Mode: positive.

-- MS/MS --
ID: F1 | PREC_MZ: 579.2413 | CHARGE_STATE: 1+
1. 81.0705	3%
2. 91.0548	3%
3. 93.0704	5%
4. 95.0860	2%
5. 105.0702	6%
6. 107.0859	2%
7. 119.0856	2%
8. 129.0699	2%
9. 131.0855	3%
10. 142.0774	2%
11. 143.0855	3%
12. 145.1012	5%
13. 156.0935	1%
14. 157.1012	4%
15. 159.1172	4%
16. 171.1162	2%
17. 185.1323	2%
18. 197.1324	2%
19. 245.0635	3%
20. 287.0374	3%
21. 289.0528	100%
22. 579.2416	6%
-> Likely formula C27H40O12 ([M+Na]+, ion C27H40NaO12+). (p = 0.98). Collision energy 27.5.
Annotated peaks: 579.2416 = C27H40NaO12+ precursor; 289.0528 = C9H14NaO9+; 159.1172 = C12H15+; 157.1012 = C12H13+; 145.1012 = C11H13+; 105.0702 = C8H9+; 93.0704 = C7H9+

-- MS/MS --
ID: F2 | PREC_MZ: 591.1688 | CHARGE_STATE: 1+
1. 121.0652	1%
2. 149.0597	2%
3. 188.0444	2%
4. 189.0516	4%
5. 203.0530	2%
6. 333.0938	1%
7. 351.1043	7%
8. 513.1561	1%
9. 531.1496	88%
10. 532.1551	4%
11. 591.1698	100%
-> Tentative composition C26H32NaO14+. (p = 0.87). Collision energy 27.5.
Annotated peaks: 591.1698 = C26H32NaO14+ precursor; 189.0516 = C9H10NaO3+

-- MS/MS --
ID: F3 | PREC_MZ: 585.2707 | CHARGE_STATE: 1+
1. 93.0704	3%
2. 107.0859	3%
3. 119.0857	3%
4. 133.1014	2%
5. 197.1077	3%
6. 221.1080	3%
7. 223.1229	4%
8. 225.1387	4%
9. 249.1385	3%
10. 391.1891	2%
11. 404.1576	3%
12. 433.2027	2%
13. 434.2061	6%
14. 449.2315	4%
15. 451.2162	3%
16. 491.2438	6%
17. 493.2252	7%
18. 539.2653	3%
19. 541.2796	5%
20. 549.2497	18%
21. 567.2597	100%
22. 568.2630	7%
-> Likely formula C33H36N4O6 ([M+H]+, ion C33H37N4O6+). Class: Tetrapyrroles and derivatives. (p = 0.95). Collision energy 27.5.
Annotated peaks: 567.2597 = C33H35N4O5+; 549.2497 = C33H33N4O4+; 493.2252 = C30H29N4O3+

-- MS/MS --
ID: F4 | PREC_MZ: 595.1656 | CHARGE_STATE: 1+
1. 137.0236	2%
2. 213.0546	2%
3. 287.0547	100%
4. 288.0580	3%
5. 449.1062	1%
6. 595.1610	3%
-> Putatively Cyanidin-3-O-rutinoside (C27H31O15, [M]+): CC1OC(OCC2OC(Oc3cc4c(O)cc(O)cc4[o+]c3-c3ccc(O)c(O)c3)C(O)C(O)C2O)C(O)C(O)C1O Regioisomers cannot be ruled out by MS2. Class: Phenylpropanoids and polyketides > Flavonoids. Collision energy 27.5.
Annotated peaks: 595.1610 = C27H31O15+ precursor; 287.0547 = C15H11O6+; 213.0546 = C13H9O3+; 137.0236 = C7H5O3+

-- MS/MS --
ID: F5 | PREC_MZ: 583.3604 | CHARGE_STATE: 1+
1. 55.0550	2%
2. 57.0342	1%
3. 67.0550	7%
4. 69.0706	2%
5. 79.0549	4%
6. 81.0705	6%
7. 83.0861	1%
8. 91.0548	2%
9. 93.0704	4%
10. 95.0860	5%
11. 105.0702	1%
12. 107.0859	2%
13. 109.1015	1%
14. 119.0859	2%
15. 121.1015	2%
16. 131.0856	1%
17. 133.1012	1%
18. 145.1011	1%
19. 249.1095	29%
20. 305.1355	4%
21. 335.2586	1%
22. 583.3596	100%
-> Likely formula C33H52O7 ([M+Na]+, ion C33H52NaO7+). (p = 0.91). Collision energy 27.5.
Annotated peaks: 583.3596 = C33H52NaO7+ precursor; 335.2586 = C21H35O3+; 305.1355 = C15H22NaO5+; 249.1095 = C12H18NaO4+; 121.1015 = C9H13+; 119.0859 = C9H11+; 109.1015 = C8H13+; 107.0859 = C8H11+; 95.0860 = C7H11+; 93.0704 = C7H9+; 91.0548 = C7H7+; 83.0861 = C6H11+; 81.0705 = C6H9+; 79.0549 = C6H7+; 69.0706 = C5H9+; 67.0550 = C5H7+; 57.0342 = C3H5O+; 55.0550 = C4H7+

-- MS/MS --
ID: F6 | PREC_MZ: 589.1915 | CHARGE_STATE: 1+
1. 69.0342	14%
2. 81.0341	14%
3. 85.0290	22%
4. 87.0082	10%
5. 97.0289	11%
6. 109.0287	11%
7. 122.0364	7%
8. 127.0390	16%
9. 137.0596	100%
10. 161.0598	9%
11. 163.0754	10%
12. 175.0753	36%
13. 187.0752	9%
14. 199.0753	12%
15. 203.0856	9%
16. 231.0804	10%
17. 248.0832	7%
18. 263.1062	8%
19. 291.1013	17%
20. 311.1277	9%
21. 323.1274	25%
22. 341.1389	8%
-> The ion is C29H33O13+. (p = 0.99). Collision energy 27.5.
Annotated peaks: 341.1389 = C20H21O5+; 323.1274 = C20H19O4+; 311.1277 = C19H19O4+; 291.1013 = C19H15O3+; 263.1062 = C18H15O2+; 231.0804 = C17H11O+; 203.0856 = C16H11+; 199.0753 = C13H11O2+; 187.0752 = C12H11O2+; 175.0753 = C11H11O2+; 163.0754 = C10H11O2+; 161.0598 = C10H9O2+; 137.0596 = C8H9O2+; 127.0390 = C6H7O3+; 109.0287 = C6H5O2+; 97.0289 = C5H5O2+; 87.0082 = C3H3O3+; 85.0290 = C4H5O2+; 81.0341 = C5H5O+; 69.0342 = C4H5O+

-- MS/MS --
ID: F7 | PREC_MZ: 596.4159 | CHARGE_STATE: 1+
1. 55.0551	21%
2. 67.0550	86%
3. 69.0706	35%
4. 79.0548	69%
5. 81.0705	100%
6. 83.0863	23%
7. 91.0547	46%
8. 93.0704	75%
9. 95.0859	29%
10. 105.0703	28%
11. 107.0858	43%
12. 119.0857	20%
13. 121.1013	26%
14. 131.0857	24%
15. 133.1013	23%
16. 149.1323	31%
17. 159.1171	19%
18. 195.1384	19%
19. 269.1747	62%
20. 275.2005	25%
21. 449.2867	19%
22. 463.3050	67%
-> Likely formula C33H54O8 ([M+NH4]+, ion C33H58NO8+). (p = 0.98). Collision energy 27.5.
Annotated peaks: 463.3050 = C27H43O6+; 275.2005 = C18H27O2+; 269.1747 = C15H25O4+; 195.1384 = C12H19O2+; 159.1171 = C12H15+; 149.1323 = C11H17+; 133.1013 = C10H13+; 131.0857 = C10H11+; 121.1013 = C9H13+; 119.0857 = C9H11+; 107.0858 = C8H11+; 105.0703 = C8H9+; 95.0859 = C7H11+; 93.0704 = C7H9+; 91.0547 = C7H7+; 83.0863 = C6H11+; 81.0705 = C6H9+; 79.0548 = C6H7+; 69.0706 = C5H9+; 67.0550 = C5H7+; 55.0551 = C4H7+

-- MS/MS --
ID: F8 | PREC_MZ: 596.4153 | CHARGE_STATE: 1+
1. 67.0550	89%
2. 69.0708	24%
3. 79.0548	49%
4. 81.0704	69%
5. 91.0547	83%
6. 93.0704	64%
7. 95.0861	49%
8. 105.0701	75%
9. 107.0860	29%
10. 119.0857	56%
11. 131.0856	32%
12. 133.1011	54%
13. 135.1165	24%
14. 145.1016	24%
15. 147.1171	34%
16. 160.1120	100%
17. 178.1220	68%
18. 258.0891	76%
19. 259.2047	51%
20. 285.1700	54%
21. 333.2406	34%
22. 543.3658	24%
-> The ion is C33H58NO8+. (p = 1.00). Collision energy 27.5.
Annotated peaks: 285.1700 = C15H25O5+; 258.0891 = C15H14O4+•; 178.1220 = C11H16NO+; 160.1120 = C11H14N+; 147.1171 = C11H15+; 145.1016 = C11H13+; 135.1165 = C10H15+; 133.1011 = C10H13+; 131.0856 = C10H11+; 119.0857 = C9H11+; 107.0860 = C8H11+; 105.0701 = C8H9+; 95.0861 = C7H11+; 93.0704 = C7H9+; 91.0547 = C7H7+; 81.0704 = C6H9+; 79.0548 = C6H7+; 69.0708 = C5H9+; 67.0550 = C5H7+

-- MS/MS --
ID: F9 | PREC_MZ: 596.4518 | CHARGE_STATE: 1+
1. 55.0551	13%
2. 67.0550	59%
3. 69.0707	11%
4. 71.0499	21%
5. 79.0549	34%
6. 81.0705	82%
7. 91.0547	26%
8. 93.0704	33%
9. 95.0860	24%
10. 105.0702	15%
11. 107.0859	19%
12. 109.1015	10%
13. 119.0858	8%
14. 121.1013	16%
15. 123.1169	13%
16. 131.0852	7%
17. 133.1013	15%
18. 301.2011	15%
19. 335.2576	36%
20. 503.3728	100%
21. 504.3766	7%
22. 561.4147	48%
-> Likely formula C34H58O7 ([M+NH4]+, ion C34H62NO7+). (p = 0.91). Collision energy 27.5.
Annotated peaks: 561.4147 = C34H57O6+; 503.3728 = C31H51O5+; 335.2576 = C21H35O3+; 301.2011 = C16H29O5+; 133.1013 = C10H13+; 131.0852 = C10H11+; 123.1169 = C9H15+; 121.1013 = C9H13+; 119.0858 = C9H11+; 109.1015 = C8H13+; 107.0859 = C8H11+; 105.0702 = C8H9+; 95.0860 = C7H11+; 93.0704 = C7H9+; 91.0547 = C7H7+; 81.0705 = C6H9+; 79.0549 = C6H7+; 71.0499 = C4H7O+; 69.0707 = C5H9+; 67.0550 = C5H7+; 55.0551 = C4H7+

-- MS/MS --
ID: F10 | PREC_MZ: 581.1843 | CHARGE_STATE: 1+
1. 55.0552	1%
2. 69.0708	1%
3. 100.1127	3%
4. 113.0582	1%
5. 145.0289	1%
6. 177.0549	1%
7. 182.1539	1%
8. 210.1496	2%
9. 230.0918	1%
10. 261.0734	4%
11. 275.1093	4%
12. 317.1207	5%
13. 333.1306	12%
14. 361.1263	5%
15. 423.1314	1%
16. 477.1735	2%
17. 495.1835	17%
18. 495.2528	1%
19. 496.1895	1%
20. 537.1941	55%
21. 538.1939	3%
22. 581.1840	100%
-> Likely formula C25H34O14 ([M+Na]+, ion C25H34NaO14+). (p = 0.95). Collision energy 27.5.
Annotated peaks: 581.1840 = C25H34NaO14+ precursor; 537.1941 = C24H34NaO12+; 495.1835 = C22H32NaO11+; 361.1263 = C17H22NaO7+; 333.1306 = C16H22NaO6+; 317.1207 = C12H22NaO8+; 261.0734 = C12H14NaO5+

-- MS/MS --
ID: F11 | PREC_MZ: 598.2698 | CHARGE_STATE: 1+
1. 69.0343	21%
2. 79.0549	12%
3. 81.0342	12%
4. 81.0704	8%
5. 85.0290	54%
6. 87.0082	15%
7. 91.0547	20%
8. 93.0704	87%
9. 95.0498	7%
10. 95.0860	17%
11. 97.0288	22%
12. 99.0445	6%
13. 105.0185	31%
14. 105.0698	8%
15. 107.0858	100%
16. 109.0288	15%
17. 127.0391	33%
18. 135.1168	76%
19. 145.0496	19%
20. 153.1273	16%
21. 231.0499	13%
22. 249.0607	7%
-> Likely formula C25H40O15 ([M+NH4]+, ion C25H44NO15+). (p = 0.99). Collision energy 27.5.
Annotated peaks: 249.0607 = C9H13O8+; 231.0499 = C9H11O7+; 153.1273 = C10H17O+; 145.0496 = C6H9O4+; 135.1168 = C10H15+; 127.0391 = C6H7O3+; 109.0288 = C6H5O2+; 107.0858 = C8H11+; 105.0698 = C8H9+; 105.0185 = C3H5O4+; 99.0445 = C5H7O2+; 97.0288 = C5H5O2+; 95.0860 = C7H11+; 95.0498 = C6H7O+; 93.0704 = C7H9+; 91.0547 = C7H7+; 87.0082 = C3H3O3+; 85.0290 = C4H5O2+; 81.0704 = C6H9+; 81.0342 = C5H5O+; 79.0549 = C6H7+; 69.0343 = C4H5O+

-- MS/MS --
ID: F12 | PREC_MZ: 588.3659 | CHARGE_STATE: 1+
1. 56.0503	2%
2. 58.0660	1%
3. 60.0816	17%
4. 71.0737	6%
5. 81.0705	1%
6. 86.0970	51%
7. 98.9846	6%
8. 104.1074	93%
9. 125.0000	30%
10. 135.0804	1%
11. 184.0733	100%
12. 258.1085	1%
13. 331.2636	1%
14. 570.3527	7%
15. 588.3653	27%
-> [M+H]+ of PC 22:3, C30H54NO8P. (p = 0.95). Collision energy 27.5.
Annotated peaks: 588.3653 = C30H55NO8P+ precursor; 184.0733 = C5H15NO4P+; 125.0000 = C2H6O4P+; 104.1074 = C5H14NO+; 98.9846 = H4O4P+; 86.0970 = C5H12N+; 60.0816 = C3H10N+

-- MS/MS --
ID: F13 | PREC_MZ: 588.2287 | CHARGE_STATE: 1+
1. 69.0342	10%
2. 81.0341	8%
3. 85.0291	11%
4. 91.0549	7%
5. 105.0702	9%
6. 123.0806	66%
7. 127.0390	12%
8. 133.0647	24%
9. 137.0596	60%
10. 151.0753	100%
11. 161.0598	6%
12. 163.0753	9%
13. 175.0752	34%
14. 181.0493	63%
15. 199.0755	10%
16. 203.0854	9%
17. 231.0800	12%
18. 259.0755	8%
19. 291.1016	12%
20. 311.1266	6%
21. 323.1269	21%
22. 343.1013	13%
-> Likely formula C26H34O14 ([M+NH4]+, ion C26H38NO14+). (p = 0.99). Collision energy 27.5.
Annotated peaks: 291.1016 = C19H15O3+; 259.0755 = C18H11O2+; 231.0800 = C17H11O+; 203.0854 = C16H11+; 199.0755 = C13H11O2+; 181.0493 = C9H9O4+; 175.0752 = C11H11O2+; 163.0753 = C10H11O2+; 161.0598 = C10H9O2+; 151.0753 = C9H11O2+; 137.0596 = C8H9O2+; 133.0647 = C9H9O+; 127.0390 = C6H7O3+; 123.0806 = C8H11O+; 105.0702 = C8H9+; 91.0549 = C7H7+; 85.0291 = C4H5O2+; 81.0341 = C5H5O+; 69.0342 = C4H5O+

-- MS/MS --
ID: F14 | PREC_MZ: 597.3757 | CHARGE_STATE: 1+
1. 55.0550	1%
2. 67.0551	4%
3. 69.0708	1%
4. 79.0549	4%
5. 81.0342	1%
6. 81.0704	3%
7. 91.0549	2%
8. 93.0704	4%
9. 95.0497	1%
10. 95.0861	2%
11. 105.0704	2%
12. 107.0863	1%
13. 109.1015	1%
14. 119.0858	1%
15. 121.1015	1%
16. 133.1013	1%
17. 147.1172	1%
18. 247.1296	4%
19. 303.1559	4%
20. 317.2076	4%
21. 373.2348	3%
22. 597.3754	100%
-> Likely formula C34H54O7 ([M+Na]+, ion C34H54NaO7+). (p = 0.93). Collision energy 27.5.
Annotated peaks: 597.3754 = C34H54NaO7+ precursor; 373.2348 = C21H34NaO4+; 147.1172 = C11H15+; 133.1013 = C10H13+; 121.1015 = C9H13+; 119.0858 = C9H11+; 109.1015 = C8H13+; 107.0863 = C8H11+; 105.0704 = C8H9+; 95.0861 = C7H11+; 95.0497 = C6H7O+; 93.0704 = C7H9+; 91.0549 = C7H7+; 81.0704 = C6H9+; 81.0342 = C5H5O+; 79.0549 = C6H7+; 69.0708 = C5H9+; 67.0551 = C5H7+; 55.0550 = C4H7+

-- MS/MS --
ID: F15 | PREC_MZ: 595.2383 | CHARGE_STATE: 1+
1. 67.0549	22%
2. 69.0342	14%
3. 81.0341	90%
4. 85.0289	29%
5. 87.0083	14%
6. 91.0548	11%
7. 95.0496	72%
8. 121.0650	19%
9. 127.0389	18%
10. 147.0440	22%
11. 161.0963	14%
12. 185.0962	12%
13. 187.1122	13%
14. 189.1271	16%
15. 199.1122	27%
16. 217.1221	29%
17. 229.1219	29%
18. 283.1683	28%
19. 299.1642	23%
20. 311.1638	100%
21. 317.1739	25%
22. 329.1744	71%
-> Likely formula C29H38O13 ([M+H]+, ion C29H39O13+). (p = 0.92). Collision energy 27.5.
Annotated peaks: 329.1744 = C20H25O4+; 311.1638 = C20H23O3+; 299.1642 = C19H23O3+; 229.1219 = C15H17O2+; 217.1221 = C14H17O2+; 199.1122 = C14H15O+; 189.1271 = C13H17O+; 187.1122 = C13H15O+; 185.0962 = C13H13O+; 161.0963 = C11H13O+; 147.0440 = C9H7O2+; 127.0389 = C6H7O3+; 121.0650 = C8H9O+; 95.0496 = C6H7O+; 91.0548 = C7H7+; 87.0083 = C3H3O3+; 85.0289 = C4H5O2+; 81.0341 = C5H5O+; 69.0342 = C4H5O+; 67.0549 = C5H7+

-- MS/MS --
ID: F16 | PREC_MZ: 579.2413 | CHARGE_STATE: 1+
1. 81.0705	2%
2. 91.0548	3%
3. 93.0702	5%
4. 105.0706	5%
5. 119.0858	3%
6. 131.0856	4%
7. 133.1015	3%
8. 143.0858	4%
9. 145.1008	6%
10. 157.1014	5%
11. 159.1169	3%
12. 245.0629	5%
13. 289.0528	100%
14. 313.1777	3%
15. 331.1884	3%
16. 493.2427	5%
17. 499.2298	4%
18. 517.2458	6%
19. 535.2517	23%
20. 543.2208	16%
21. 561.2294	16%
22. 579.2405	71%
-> Likely formula C27H40O12 ([M+Na]+, ion C27H40NaO12+). (p = 0.97). Collision energy 27.5.
Annotated peaks: 579.2405 = C27H40NaO12+ precursor; 535.2517 = C26H40NaO10+; 493.2427 = C24H38NaO9+; 289.0528 = C9H14NaO9+; 245.0629 = C8H14NaO7+; 157.1014 = C12H13+; 145.1008 = C11H13+; 143.0858 = C11H11+; 131.0856 = C10H11+; 105.0706 = C8H9+; 93.0702 = C7H9+

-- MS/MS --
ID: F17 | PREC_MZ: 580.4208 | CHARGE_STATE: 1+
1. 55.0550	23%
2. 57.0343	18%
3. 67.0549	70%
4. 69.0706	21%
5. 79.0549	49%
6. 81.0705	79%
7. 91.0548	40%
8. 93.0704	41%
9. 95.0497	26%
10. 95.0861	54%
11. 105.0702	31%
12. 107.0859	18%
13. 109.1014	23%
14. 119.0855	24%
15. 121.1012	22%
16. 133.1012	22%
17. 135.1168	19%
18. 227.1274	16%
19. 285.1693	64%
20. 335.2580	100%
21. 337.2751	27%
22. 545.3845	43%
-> Likely formula C33H54O7 ([M+NH4]+, ion C33H58NO7+). (p = 0.97). Collision energy 27.5.
Annotated peaks: 545.3845 = C33H53O6+; 337.2751 = C21H37O3+; 335.2580 = C21H35O3+; 285.1693 = C15H25O5+; 227.1274 = C12H19O4+; 135.1168 = C10H15+; 133.1012 = C10H13+; 121.1012 = C9H13+; 119.0855 = C9H11+; 109.1014 = C8H13+; 107.0859 = C8H11+; 105.0702 = C8H9+; 95.0861 = C7H11+; 95.0497 = C6H7O+; 93.0704 = C7H9+; 91.0548 = C7H7+; 81.0705 = C6H9+; 79.0549 = C6H7+; 69.0706 = C5H9+; 67.0549 = C5H7+; 57.0343 = C3H5O+; 55.0550 = C4H7+

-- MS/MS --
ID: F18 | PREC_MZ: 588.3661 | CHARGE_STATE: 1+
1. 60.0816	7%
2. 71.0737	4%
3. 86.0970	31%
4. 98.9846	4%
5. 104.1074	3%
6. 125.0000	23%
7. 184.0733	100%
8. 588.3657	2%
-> [M+H]+ of PC 22:3, C30H54NO8P. (p = 0.93). Collision energy 27.5.
Annotated peaks: 588.3657 = C30H55NO8P+ precursor; 184.0733 = C5H15NO4P+; 125.0000 = C2H6O4P+; 86.0970 = C5H12N+; 60.0816 = C3H10N+

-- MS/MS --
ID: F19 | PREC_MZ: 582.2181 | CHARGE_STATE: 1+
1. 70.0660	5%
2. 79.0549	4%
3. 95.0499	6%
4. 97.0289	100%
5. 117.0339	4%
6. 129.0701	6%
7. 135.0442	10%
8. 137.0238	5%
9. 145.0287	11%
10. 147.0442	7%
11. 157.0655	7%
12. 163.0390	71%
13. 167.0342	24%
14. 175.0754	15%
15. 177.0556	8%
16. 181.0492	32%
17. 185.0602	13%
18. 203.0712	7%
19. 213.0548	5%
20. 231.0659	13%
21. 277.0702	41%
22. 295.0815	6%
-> Likely formula C27H32O13 ([M+NH4]+, ion C27H36NO13+). (p = 0.98). Collision energy 27.5.
Annotated peaks: 295.0815 = C14H15O7+; 277.0702 = C14H13O6+; 231.0659 = C13H11O4+; 213.0548 = C13H9O3+; 203.0712 = C12H11O3+; 185.0602 = C12H9O2+; 181.0492 = C9H9O4+; 177.0556 = C10H9O3+; 175.0754 = C11H11O2+; 167.0342 = C8H7O4+; 163.0390 = C9H7O3+; 157.0655 = C11H9O+; 147.0442 = C9H7O2+; 145.0287 = C9H5O2+; 137.0238 = C7H5O3+; 135.0442 = C8H7O2+; 129.0701 = C10H9+; 117.0339 = C8H5O+; 97.0289 = C5H5O2+; 95.0499 = C6H7O+; 79.0549 = C6H7+

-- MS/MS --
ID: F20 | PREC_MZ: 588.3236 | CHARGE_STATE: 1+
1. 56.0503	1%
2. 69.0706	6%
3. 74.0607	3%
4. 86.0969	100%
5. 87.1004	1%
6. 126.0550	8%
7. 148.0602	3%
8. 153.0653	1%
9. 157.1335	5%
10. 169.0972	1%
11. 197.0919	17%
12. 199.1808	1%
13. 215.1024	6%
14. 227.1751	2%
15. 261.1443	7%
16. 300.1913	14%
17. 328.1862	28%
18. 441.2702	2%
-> Likely formula C26H45N5O10 ([M+H]+, ion C26H46N5O10+). Class: Carboxylic acids and derivatives. (p = 0.99). Collision energy 27.5.
Annotated peaks: 328.1862 = C15H26N3O5+; 300.1913 = C14H26N3O4+; 261.1443 = C11H21N2O5+; 215.1024 = C9H15N2O4+; 197.0919 = C9H13N2O3+; 157.1335 = C8H17N2O+; 126.0550 = C6H8NO2+; 86.0969 = C5H12N+; 69.0706 = C5H9+
Chance of each structure for C26H45N5O10 [M+H]+: CCC(C)C(NC(=O)C(C)NC(=O)C(NC(C)=O)C(C)O)C(=O)NC(C(=O)NC(CCC(=O)O)C(=O)O)C(C)CC (in silico) 0.15; something else 0.85

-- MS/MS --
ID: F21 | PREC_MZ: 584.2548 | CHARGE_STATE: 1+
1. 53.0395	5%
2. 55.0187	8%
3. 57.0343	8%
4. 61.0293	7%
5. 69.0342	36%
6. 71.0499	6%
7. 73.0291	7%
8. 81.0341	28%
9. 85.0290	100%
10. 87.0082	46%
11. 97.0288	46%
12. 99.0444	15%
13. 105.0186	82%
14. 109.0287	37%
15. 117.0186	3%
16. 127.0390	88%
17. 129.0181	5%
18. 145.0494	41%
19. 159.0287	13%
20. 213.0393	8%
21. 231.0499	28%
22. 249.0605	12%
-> Likely formula C24H38O15 ([M+NH4]+, ion C24H42NO15+). (p = 0.97). Collision energy 27.5.
Annotated peaks: 249.0605 = C9H13O8+; 231.0499 = C9H11O7+; 213.0393 = C9H9O6+; 159.0287 = C6H7O5+; 145.0494 = C6H9O4+; 129.0181 = C5H5O4+; 127.0390 = C6H7O3+; 109.0287 = C6H5O2+; 105.0186 = C3H5O4+; 99.0444 = C5H7O2+; 97.0288 = C5H5O2+; 87.0082 = C3H3O3+; 85.0290 = C4H5O2+; 81.0341 = C5H5O+; 73.0291 = C3H5O2+; 71.0499 = C4H7O+; 69.0342 = C4H5O+; 61.0293 = C2H5O2+; 57.0343 = C3H5O+; 55.0187 = C3H3O+; 53.0395 = C4H5+

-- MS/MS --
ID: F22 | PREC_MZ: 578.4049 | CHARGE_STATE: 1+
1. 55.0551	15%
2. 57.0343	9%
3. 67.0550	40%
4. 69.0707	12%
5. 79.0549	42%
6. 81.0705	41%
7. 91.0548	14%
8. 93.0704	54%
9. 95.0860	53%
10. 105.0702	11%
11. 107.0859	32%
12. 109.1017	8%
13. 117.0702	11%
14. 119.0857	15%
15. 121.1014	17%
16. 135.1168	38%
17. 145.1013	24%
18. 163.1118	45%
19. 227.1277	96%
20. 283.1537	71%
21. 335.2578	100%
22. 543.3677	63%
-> Likely formula C33H52O7 ([M+NH4]+, ion C33H56NO7+). (p = 0.98). Collision energy 27.5.
Annotated peaks: 543.3677 = C33H51O6+; 335.2578 = C21H35O3+; 283.1537 = C15H23O5+; 227.1277 = C12H19O4+; 163.1118 = C11H15O+; 145.1013 = C11H13+; 135.1168 = C10H15+; 121.1014 = C9H13+; 119.0857 = C9H11+; 117.0702 = C9H9+; 109.1017 = C8H13+; 107.0859 = C8H11+; 105.0702 = C8H9+; 95.0860 = C7H11+; 93.0704 = C7H9+; 91.0548 = C7H7+; 81.0705 = C6H9+; 79.0549 = C6H7+; 69.0707 = C5H9+; 67.0550 = C5H7+; 57.0343 = C3H5O+; 55.0551 = C4H7+

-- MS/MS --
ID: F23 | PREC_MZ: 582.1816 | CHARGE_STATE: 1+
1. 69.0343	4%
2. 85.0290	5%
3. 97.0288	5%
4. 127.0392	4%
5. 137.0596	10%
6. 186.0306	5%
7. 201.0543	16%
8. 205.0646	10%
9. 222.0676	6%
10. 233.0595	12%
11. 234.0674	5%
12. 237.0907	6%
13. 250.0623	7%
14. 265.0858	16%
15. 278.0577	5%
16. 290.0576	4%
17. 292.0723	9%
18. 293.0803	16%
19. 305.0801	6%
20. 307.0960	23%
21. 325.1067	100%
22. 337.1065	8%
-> Likely formula C26H28O14 ([M+NH4]+, ion C26H32NO14+). (p = 0.99). Collision energy 27.5.
Annotated peaks: 337.1065 = C20H17O5+; 325.1067 = C19H17O5+; 307.0960 = C19H15O4+; 265.0858 = C17H13O3+; 237.0907 = C16H13O2+; 233.0595 = C16H9O2+; 205.0646 = C15H9O+; 201.0543 = C12H9O3+; 137.0596 = C8H9O2+; 127.0392 = C6H7O3+; 97.0288 = C5H5O2+; 85.0290 = C4H5O2+
Chance of each structure for C26H28O14 [M+NH4]+: COc1cc(C2Oc3c(OC)cc(C=CC(=O)OC(C(=O)O)C(O)C(O)C(O)C(=O)O)cc3C2CO)ccc1O (in silico) 0.20; something else 0.80

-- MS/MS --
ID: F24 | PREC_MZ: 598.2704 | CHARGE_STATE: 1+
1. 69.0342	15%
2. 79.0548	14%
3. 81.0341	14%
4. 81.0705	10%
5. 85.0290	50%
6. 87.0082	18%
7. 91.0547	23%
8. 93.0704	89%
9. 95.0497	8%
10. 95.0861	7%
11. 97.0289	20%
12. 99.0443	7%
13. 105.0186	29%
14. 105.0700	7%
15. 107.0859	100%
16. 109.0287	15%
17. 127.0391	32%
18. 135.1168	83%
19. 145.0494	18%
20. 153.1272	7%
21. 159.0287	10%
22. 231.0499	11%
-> Likely formula C25H40O15 ([M+NH4]+, ion C25H44NO15+). (p = 0.99). Collision energy 27.5.
Annotated peaks: 231.0499 = C9H11O7+; 159.0287 = C6H7O5+; 153.1272 = C10H17O+; 145.0494 = C6H9O4+; 135.1168 = C10H15+; 127.0391 = C6H7O3+; 109.0287 = C6H5O2+; 107.0859 = C8H11+; 105.0700 = C8H9+; 105.0186 = C3H5O4+; 99.0443 = C5H7O2+; 97.0289 = C5H5O2+; 95.0861 = C7H11+; 95.0497 = C6H7O+; 93.0704 = C7H9+; 91.0547 = C7H7+; 87.0082 = C3H3O3+; 85.0290 = C4H5O2+; 81.0705 = C6H9+; 81.0341 = C5H5O+; 79.0548 = C6H7+; 69.0342 = C4H5O+

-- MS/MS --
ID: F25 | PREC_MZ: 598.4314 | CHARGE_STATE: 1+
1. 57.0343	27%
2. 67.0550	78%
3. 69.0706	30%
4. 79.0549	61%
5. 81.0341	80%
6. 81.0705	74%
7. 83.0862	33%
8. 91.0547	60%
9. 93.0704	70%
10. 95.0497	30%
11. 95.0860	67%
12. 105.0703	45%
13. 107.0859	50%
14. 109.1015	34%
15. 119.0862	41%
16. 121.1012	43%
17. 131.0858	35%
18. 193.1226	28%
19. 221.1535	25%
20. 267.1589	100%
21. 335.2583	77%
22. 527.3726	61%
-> Likely formula C33H56O8 ([M+NH4]+, ion C33H60NO8+). (p = 0.92). Collision energy 27.5.
Annotated peaks: 527.3726 = C33H51O5+; 335.2583 = C21H35O3+; 267.1589 = C15H23O4+; 221.1535 = C14H21O2+; 193.1226 = C12H17O2+; 131.0858 = C10H11+; 121.1012 = C9H13+; 119.0862 = C9H11+; 109.1015 = C8H13+; 107.0859 = C8H11+; 105.0703 = C8H9+; 95.0860 = C7H11+; 95.0497 = C6H7O+; 93.0704 = C7H9+; 91.0547 = C7H7+; 83.0862 = C6H11+; 81.0705 = C6H9+; 81.0341 = C5H5O+; 79.0549 = C6H7+; 69.0706 = C5H9+; 67.0550 = C5H7+; 57.0343 = C3H5O+

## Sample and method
Organism listed for the study: Leonurus japonicus
Mass spectrometer: Q Exactive
Project: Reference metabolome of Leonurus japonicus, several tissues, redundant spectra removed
